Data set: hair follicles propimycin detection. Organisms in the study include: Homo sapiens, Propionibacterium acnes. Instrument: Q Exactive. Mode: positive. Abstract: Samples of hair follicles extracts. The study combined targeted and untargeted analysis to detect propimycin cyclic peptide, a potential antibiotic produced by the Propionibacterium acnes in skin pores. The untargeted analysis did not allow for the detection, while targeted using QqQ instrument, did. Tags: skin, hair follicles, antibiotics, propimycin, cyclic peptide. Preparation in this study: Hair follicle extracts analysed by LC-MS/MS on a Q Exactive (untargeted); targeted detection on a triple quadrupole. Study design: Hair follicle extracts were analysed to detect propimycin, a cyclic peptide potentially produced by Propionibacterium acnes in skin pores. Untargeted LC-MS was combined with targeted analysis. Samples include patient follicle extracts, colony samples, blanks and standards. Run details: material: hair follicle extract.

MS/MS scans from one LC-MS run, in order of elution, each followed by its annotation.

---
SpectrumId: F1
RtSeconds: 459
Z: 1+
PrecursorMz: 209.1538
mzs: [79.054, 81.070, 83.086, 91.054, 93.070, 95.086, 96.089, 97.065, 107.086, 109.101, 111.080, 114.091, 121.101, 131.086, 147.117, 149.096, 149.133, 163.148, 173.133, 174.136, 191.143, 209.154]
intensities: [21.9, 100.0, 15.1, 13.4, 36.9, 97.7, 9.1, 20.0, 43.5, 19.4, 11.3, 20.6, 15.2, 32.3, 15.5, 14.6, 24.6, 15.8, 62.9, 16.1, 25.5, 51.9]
ann: ["C6H7+", "C6H9+", "C6H11+", "C7H7+", "C7H9+", "C7H11+", null, "C6H9O+", "C8H11+", "C8H13+", "C7H11O+", null, null, "C10H11+", "C11H15+", "C10H13O+", "C11H17+", "C12H19+", "C13H17+", null, "C13H19O+", "C13H21O2+ precursor"]
Interpretation: The ion is C13H21O2+. (p = 1.00)

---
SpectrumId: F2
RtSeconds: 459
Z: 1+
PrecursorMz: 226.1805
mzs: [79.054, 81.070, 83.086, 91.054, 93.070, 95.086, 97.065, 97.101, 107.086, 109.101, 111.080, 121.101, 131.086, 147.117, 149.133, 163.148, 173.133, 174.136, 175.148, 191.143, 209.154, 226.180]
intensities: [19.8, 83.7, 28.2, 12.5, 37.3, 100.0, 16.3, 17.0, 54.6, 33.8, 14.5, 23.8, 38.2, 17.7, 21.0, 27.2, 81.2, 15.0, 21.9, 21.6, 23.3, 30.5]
ann: ["C6H7+", "C6H9+", "C6H11+", "C7H7+", "C7H9+", "C7H11+", "C6H9O+", "C7H13+", "C8H11+", "C8H13+", "C7H11O+", null, "C10H11+", "C11H15+", "C11H17+", "C12H19+", "C13H17+", null, null, "C13H19O+", "C13H21O2+", "C13H24NO2+ precursor"]
Interpretation: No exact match. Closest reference: Brassylic acid, O=C(O)CCCCCCCCCCCC(=O)O ([M+H-H2O]+ 227.1642), shifted by -0.9840 (+HN -O). That gives C13H24NO2+. Reads as O replaced by NH (such as acid to amide). The formula is firmer than the structure.

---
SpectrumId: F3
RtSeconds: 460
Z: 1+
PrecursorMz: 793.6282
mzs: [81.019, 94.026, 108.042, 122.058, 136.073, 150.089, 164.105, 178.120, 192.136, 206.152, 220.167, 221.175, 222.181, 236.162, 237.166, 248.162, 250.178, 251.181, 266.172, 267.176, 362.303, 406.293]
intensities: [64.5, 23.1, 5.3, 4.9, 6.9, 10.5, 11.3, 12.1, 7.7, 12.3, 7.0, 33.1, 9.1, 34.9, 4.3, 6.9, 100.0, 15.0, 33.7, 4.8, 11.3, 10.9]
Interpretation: No annotation.

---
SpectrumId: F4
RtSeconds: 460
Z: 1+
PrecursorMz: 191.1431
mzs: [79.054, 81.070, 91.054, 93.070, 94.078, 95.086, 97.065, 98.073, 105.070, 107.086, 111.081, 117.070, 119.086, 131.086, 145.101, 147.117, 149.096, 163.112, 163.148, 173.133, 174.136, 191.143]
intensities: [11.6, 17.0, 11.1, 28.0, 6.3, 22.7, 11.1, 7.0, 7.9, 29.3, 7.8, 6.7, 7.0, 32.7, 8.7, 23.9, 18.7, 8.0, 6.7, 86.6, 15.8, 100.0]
ann: ["C6H7+", "C6H9+", "C7H7+", "C7H9+", null, "C7H11+", "C6H9O+", null, "C8H9+", "C8H11+", "C7H11O+", "C9H9+", "C9H11+", "C10H11+", "C11H13+", "C11H15+", "C10H13O+", "C11H15O+", "C12H19+", "C13H17+", null, "C13H19O+ precursor"]
Interpretation: The ion is C13H19O+. (p = 1.00)

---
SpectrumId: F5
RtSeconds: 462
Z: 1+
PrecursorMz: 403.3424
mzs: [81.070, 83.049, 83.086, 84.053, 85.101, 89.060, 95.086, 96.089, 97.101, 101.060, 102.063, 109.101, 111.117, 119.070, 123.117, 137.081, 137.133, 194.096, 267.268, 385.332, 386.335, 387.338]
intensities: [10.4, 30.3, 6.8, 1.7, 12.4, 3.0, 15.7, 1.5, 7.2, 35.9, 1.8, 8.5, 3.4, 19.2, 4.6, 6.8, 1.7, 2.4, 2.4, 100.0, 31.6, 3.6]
ann: ["C6H9+", "C5H7O+", "C6H11+", null, "C6H13+", null, "C7H11+", null, "C7H13+", "C5H9O2+", null, "C8H13+", null, "C5H11O3+", null, "C5H13O4+", null, null, null, "C23H45O4+", null, null]
Interpretation: Likely formula C23H46O5 ([M+H]+, ion C23H47O5+). (p = 0.94).
Structure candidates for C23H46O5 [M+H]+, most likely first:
[3-hydroxy-2,2-bis(hydroxymethyl)propyl] octadecanoate, CCCCCCCCCCCCCCCCCC(=O)OCC(CO)(CO)CO 30%
CC(CCC(C(=O)OCC(CO)(CO)CO)C(C)CC(C)(C)C)CC(C)(C)C 8%
none of these 62%

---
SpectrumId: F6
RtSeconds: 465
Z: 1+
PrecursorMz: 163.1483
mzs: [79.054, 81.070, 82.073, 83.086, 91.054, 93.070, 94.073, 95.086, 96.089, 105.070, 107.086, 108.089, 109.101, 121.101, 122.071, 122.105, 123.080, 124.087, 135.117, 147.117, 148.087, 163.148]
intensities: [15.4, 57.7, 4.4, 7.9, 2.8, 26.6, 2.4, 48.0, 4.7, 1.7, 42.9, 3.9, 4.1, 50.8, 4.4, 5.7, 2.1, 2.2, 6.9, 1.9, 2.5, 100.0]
ann: ["C6H7+", "C6H9+", null, "C6H11+", "C7H7+", "C7H9+", null, "C7H11+", null, null, "C8H11+", null, "C8H13+", null, null, null, null, null, null, null, null, "C12H19+ precursor"]
Interpretation: The ion is C12H19+. (p = 1.00)

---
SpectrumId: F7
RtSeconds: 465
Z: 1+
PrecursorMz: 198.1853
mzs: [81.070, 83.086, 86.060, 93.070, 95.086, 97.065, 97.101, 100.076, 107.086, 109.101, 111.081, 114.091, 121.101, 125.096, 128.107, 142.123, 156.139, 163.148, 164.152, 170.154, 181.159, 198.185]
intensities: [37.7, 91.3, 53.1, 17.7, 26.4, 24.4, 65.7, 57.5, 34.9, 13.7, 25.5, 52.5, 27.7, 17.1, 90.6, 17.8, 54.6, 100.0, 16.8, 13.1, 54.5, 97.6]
ann: ["C6H9+", "C6H11+", null, "C7H9+", "C7H11+", "C6H9O+", "C7H13+", "C5H10NO+", "C8H11+", "C8H13+", "C7H11O+", "C6H12NO+", null, "C8H13O+", "C7H14NO+", "C8H16NO+", "C9H18NO+", "C12H19+", null, null, "C12H21O+", "C12H24NO+ precursor"]
Interpretation: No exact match. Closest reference: 3-hydroxylauric acid, CCCCCCCCCC(O)CC(=O)O ([M+H-H2O]+ 199.1693), shifted by -0.9840 (+HN -O). Ion formula C12H24NO+. Suggests O replaced by NH (such as acid to amide). The formula is firmer than the structure.

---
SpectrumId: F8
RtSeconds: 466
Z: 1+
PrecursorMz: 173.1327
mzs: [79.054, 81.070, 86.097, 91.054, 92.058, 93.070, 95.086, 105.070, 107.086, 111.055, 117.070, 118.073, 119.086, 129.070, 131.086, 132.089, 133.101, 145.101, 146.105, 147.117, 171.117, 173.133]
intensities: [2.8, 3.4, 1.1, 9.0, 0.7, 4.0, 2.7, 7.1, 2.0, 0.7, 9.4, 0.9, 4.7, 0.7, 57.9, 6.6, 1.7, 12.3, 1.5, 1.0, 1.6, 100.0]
ann: ["C6H7+", "C6H9+", null, "C7H7+", null, "C7H9+", "C7H11+", "C8H9+", null, null, "C9H9+", null, "C9H11+", null, "C10H11+", null, null, "C11H13+", null, null, null, "C13H17+ precursor"]
Interpretation: The ion is C13H17+. (p = 0.99)

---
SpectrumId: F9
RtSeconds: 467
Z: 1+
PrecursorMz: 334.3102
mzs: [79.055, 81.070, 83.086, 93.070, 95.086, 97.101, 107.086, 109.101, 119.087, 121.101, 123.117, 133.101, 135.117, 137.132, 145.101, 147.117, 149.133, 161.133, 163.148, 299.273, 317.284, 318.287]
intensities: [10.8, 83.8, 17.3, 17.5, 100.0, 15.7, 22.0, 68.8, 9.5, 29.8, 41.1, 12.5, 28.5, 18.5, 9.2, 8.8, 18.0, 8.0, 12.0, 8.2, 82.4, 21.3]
ann: ["C6H7+", "C6H9+", "C6H11+", "C7H9+", "C7H11+", "C7H13+", "C8H11+", "C8H13+", null, null, null, "C10H13+", null, "C10H17+", "C11H13+", "C11H15+", "C11H17+", "C12H17+", "C12H19+", "C22H35+", "C22H37O+", null]
Interpretation: Best ion formula, uncertain: C22H40NO+. (p = 0.80)

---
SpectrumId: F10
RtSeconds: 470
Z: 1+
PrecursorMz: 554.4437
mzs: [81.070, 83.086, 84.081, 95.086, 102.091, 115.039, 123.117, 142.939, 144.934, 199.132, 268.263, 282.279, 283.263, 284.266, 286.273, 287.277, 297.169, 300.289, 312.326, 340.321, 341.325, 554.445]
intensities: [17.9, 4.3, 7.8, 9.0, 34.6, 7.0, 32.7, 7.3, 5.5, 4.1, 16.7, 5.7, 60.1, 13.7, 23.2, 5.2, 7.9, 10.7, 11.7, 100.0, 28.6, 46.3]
ann: ["C6H9+", "C6H11+", "C5H10N+", "C7H11+", "C5H12NO+", "C5H7O3+", null, null, null, "C11H19O3+", "C17H34NO+", "C18H36NO+", "C18H35O2+", null, "C17H36NO2+", null, "C16H25O5+", "C18H38NO2+", "C20H42NO+", "C21H42NO2+", null, "C32H60NO6+ precursor"]
Interpretation: The ion is C32H60NO6+. Class: Fatty Acyls. (p = 0.96)

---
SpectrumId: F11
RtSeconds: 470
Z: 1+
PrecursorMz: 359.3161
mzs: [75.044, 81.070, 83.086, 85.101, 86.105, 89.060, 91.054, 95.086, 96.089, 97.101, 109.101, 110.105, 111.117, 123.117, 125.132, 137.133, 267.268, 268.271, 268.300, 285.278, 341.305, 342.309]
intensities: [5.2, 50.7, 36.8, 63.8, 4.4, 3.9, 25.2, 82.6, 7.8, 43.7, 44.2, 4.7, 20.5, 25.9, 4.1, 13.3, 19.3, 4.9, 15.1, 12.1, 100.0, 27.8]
ann: ["C3H7O2+", "C6H9+", "C6H11+", "C6H13+", null, null, null, "C7H11+", null, "C7H13+", "C8H13+", null, "C8H15+", null, "C9H17+", "C10H17+", "C18H35O+", null, null, "C18H37O2+", "C21H41O3+", null]
Interpretation: [M+H]+ of C21H42O4. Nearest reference: MG 18:0; the fit is partial. The spectrum gives chain length, not branching or attachment site.

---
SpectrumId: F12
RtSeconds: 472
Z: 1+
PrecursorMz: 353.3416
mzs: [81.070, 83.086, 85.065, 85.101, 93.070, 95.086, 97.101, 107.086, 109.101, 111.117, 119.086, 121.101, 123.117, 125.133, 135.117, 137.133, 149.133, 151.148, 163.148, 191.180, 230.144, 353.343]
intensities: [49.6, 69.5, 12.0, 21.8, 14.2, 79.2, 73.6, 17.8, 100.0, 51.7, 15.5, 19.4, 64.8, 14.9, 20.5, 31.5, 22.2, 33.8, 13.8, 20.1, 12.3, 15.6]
ann: ["C6H9+", "C6H11+", "C5H9O+", "C6H13+", "C7H9+", "C7H11+", "C7H13+", "C8H11+", "C8H13+", "C8H15+", "C9H11+", null, null, "C9H17+", null, "C10H17+", "C11H17+", "C11H19+", "C12H19+", "C14H23+", null, "C23H45O2+ precursor"]
Interpretation: Likely formula C23H44O2 ([M+H]+, ion C23H45O2+). (p = 0.88)

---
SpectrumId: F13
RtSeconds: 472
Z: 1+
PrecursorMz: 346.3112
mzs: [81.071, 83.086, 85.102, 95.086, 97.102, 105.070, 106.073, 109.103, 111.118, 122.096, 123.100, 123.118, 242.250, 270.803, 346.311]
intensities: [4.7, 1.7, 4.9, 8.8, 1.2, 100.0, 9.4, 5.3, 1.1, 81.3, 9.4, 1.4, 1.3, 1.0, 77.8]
ann: ["C6H9+", null, "C6H13+", "C7H11+", null, "C8H9+", null, null, null, "C8H12N+", null, null, null, null, "C23H40NO+ precursor"]
Interpretation: Likely formula C23H39NO ([M+H]+, ion C23H40NO+). Class: Fatty Acyls. (p = 0.98).
Structure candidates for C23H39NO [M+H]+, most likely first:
N-(2-phenylethyl)pentadecanamide, CCCCCCCCCCCCCCC(=O)NCCc1ccccc1 5%
none of these 95%

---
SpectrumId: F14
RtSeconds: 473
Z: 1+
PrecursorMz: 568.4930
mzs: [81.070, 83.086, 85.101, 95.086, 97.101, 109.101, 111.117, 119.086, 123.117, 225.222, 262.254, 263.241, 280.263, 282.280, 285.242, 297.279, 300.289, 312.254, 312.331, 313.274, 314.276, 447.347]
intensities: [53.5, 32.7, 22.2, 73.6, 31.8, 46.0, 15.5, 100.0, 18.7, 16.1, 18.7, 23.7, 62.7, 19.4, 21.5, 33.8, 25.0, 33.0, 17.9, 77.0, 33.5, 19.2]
ann: ["C6H9+", "C6H11+", "C6H13+", "C7H11+", "C7H13+", "C8H13+", "C8H15+", "C9H11+", null, "C15H29O+", "C18H32N+", null, "C18H34NO+", "C18H36NO+", "C17H33O3+", "C19H37O2+", "C18H38NO2+", "C18H34NO3+", null, "C19H37O3+", null, null]
Interpretation: Likely formula C34H65NO5 ([M+H]+, ion C34H66NO5+). (p = 0.94)

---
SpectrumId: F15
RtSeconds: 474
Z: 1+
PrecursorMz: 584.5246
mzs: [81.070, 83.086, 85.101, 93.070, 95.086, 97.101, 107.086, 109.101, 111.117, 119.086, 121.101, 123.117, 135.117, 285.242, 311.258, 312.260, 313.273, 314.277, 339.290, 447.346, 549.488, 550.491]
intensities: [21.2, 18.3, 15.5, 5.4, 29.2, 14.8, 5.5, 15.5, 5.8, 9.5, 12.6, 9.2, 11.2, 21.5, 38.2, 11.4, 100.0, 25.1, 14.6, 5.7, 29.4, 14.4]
ann: ["C6H9+", "C6H11+", "C6H13+", "C7H9+", "C7H11+", "C7H13+", "C8H11+", "C8H13+", "C8H15+", "C9H11+", null, null, null, "C17H33O3+", "C19H35O3+", null, "C19H37O3+", null, "C21H39O3+", null, "C35H65O4+", null]
Interpretation: Lipid: DG 32:1 (C35H66O5, [M+NH4]+). Sum composition; the individual chains are not resolved.

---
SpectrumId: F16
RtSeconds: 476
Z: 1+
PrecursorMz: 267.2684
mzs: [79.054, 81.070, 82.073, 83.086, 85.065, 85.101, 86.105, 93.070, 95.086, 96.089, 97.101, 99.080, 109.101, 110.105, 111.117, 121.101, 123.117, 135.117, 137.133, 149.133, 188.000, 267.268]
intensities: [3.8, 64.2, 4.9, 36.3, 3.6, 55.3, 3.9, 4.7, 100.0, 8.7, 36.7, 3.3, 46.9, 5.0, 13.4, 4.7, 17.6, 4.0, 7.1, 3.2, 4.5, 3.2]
ann: [null, "C6H9+", null, "C6H11+", null, "C6H13+", null, "C7H9+", "C7H11+", null, "C7H13+", null, "C8H13+", null, "C8H15+", null, null, null, "C10H17+", null, null, "C18H35O+ precursor"]
Interpretation: The ion is C18H35O+. (p = 1.00)

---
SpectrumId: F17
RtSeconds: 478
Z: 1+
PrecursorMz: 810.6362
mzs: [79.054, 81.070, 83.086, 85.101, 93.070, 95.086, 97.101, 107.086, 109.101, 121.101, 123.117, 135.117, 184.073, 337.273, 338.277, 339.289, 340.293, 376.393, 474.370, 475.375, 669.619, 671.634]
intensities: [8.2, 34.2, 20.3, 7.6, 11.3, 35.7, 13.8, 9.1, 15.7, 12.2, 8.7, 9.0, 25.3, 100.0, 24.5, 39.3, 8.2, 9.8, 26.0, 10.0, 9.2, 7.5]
ann: ["C6H7+", "C6H9+", "C6H11+", "C6H13+", "C7H9+", "C7H11+", "C7H13+", "C8H11+", "C8H13+", null, null, null, "C5H15NO4P+", "C21H37O3+", null, "C21H39O3+", null, "C26H50N+", "C26H53NO4P+", null, "C45H81O3+", "C45H83O3+"]
Interpretation: The ion is C47H89NO7P+. (p = 0.92)

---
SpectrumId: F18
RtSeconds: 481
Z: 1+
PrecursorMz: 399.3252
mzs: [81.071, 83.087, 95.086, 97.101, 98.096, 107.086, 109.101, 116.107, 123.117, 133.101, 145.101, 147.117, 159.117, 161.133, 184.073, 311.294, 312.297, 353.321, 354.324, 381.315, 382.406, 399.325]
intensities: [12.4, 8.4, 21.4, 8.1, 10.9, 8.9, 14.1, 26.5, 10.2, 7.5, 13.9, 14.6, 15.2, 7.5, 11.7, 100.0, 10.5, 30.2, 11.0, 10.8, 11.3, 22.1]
ann: [null, null, "C7H11+", "C7H13+", null, "C8H11+", "C8H13+", null, null, "C10H13+", "C11H13+", "C11H15+", "C12H15+", "C12H17+", null, "C20H39O2+", null, "C26H41+", null, "C27H41O+", null, "C27H43O2+ precursor"]
Interpretation: The ion is C27H43O2+. (p = 0.93).
Structure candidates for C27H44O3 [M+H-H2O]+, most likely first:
Secalciferol, C=C1CCC(O)CC1=CC=C1CCCC2(C)C1CCC2C(C)CCC(O)C(C)(C)O 30%
Calcitriol, C=C1C(=CC=C2CCCC3(C)C2CCC3C(C)CCCC(C)(C)O)CC(O)CC1O 24%
Tacalcitol, C=C1C(=CC=C2CCCC3(C)C2CCC3C(C)CCC(O)C(C)C)CC(O)CC1O 5%
none of these 41%

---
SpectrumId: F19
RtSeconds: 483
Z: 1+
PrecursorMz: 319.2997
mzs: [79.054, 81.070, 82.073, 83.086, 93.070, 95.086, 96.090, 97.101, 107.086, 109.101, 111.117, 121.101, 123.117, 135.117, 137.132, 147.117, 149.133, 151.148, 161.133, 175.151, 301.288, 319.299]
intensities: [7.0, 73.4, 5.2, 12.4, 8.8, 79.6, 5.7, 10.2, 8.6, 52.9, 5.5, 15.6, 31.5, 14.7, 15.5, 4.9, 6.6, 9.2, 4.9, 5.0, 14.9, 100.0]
ann: ["C6H7+", "C6H9+", null, "C6H11+", "C7H9+", "C7H11+", null, "C7H13+", "C8H11+", "C8H13+", "C8H15+", null, null, null, "C10H17+", "C11H15+", "C11H17+", "C11H19+", "C12H17+", null, "C22H37+", "C22H39O+ precursor"]
Interpretation: The ion is C22H39O+. Class: Fatty Acyls. (p = 1.00)

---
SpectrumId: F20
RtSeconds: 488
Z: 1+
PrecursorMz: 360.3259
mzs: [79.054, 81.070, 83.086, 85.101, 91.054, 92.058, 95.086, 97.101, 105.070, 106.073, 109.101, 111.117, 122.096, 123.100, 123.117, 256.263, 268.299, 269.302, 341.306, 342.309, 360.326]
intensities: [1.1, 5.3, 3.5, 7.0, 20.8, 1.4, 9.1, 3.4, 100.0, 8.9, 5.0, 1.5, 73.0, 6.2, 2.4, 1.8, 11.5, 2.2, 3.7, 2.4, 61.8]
ann: [null, "C6H9+", null, "C6H13+", "C7H7+", null, "C7H11+", null, "C8H9+", null, "C8H13+", null, "C8H12N+", null, null, null, "C18H38N+", null, null, null, "C24H42NO+ precursor"]
Interpretation: Likely formula C24H41NO ([M+H]+, ion C24H42NO+). Class: Fatty Acyls. (p = 0.96).
Structure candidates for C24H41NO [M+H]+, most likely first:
C16 0 N-Acyl 2-phenylethylamine, CCCCCCCCCCCCCCCC(=O)NCCc1ccccc1 30%
none of these 70%

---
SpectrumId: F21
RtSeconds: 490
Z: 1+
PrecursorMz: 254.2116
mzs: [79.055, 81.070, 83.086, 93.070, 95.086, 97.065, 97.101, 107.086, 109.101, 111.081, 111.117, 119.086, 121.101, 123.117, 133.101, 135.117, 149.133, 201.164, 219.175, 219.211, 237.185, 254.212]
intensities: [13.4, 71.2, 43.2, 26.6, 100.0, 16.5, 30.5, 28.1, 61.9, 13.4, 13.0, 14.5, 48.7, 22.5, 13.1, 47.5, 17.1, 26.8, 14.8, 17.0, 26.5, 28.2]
ann: ["C6H7+", "C6H9+", "C6H11+", "C7H9+", "C7H11+", "C6H9O+", "C7H13+", "C8H11+", "C8H13+", "C7H11O+", "C8H15+", "C9H11+", null, null, "C10H13+", null, "C11H17+", "C15H21+", "C15H23O+", null, "C15H25O2+", "C15H28NO2+ precursor"]
Interpretation: The ion is C15H28NO2+. (p = 0.97)

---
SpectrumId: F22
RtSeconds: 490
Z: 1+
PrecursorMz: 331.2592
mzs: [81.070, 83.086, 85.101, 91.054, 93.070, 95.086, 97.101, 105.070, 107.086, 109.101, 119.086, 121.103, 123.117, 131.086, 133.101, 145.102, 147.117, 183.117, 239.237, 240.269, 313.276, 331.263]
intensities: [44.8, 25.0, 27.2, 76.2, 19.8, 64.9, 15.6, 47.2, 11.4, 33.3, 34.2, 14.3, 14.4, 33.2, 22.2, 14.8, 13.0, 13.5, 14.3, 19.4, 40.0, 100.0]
ann: ["C6H9+", "C6H11+", "C6H13+", "C7H7+", "C7H9+", "C7H11+", "C7H13+", "C8H9+", "C8H11+", "C8H13+", "C9H11+", null, null, "C10H11+", "C10H13+", "C11H13+", "C11H15+", null, "C16H31O+", null, null, "C20H36NaO2+ precursor"]
Interpretation: C20H36NaO2+ fits the precursor and fragments; [M+Na]+ of C20H36O2. Structure not assigned.

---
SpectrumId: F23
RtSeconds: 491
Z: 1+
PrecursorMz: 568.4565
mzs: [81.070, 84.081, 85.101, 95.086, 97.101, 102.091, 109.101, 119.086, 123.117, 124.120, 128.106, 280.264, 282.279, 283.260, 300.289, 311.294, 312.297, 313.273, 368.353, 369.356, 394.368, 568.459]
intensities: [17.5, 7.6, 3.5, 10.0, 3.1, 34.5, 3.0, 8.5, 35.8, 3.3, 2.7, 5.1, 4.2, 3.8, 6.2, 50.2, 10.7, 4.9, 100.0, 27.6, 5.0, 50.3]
ann: ["C6H9+", "C5H10N+", null, "C7H11+", null, "C5H12NO+", null, "C9H11+", null, null, null, "C18H34NO+", "C18H36NO+", null, "C18H38NO2+", "C20H39O2+", null, "C19H37O3+", "C23H46NO2+", null, "C25H48NO2+", "C33H62NO6+ precursor"]
Interpretation: Likely formula C33H61NO6 ([M+H]+, ion C33H62NO6+). Class: Fatty Acyls. (p = 0.94).
Structure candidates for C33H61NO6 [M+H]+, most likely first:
CCCCCCCCCCCCCCCCCC(=O)OCCN1C(C)(C)CC(OC(=O)CCC(=O)O)CC1(C)C (in silico) 22%
none of these 78%

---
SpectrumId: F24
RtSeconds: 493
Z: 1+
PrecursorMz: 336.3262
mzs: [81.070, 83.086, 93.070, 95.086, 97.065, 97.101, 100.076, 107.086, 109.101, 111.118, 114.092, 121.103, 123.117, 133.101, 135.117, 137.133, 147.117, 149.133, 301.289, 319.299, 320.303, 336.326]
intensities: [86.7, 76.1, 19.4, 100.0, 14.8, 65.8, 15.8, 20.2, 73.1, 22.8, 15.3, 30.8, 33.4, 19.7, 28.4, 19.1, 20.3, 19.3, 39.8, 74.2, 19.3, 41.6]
ann: ["C6H9+", "C6H11+", "C7H9+", "C7H11+", "C6H9O+", "C7H13+", "C5H10NO+", "C8H11+", "C8H13+", null, "C6H12NO+", null, null, "C10H13+", null, "C10H17+", "C11H15+", "C11H17+", "C22H37+", "C22H39O+", null, "C22H42NO+ precursor"]
Interpretation: Likely formula C22H41NO ([M+H]+, ion C22H42NO+). (p = 0.95)

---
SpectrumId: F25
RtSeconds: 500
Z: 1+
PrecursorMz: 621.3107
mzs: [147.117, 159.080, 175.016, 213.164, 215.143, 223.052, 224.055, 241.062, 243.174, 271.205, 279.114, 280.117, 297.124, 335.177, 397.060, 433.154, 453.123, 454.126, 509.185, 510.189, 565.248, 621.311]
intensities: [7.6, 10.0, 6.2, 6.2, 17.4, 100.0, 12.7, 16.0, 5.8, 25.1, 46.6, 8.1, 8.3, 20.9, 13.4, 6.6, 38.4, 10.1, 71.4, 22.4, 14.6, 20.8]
ann: ["C11H15+", "C11H11O+", "C6H8O4P+", "C16H21+", "C15H19O+", "C11H12O3P+", null, "C11H14O4P+", "C17H23O+", "C19H27O+", "C15H20O3P+", null, "C15H22O4P+", null, "C17H19O7P2+", "C19H31O7P2+", "C21H27O7P2+", null, "C25H35O7P2+", null, "C29H43O7P2+", "C33H51O7P2+ precursor"]
Interpretation: Likely formula C33H50O7P2 ([M+H]+, ion C33H51O7P2+). (p = 0.93).
Structure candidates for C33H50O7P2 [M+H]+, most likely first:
CC(C)(C)c1ccc(OP2OCC3(CO2)COP(=O)(Oc2ccc(C(C)(C)C)cc2C(C)(C)C)OC3)c(C(C)(C)C)c1 30%
CC(C)(C)c1ccc(OP2(=O)OCC3(CO2)COP(=O)(c2ccc(C(C)(C)C)cc2C(C)(C)C)OC3)c(C(C)(C)C)c1 (in silico) 4%
none of these 66%
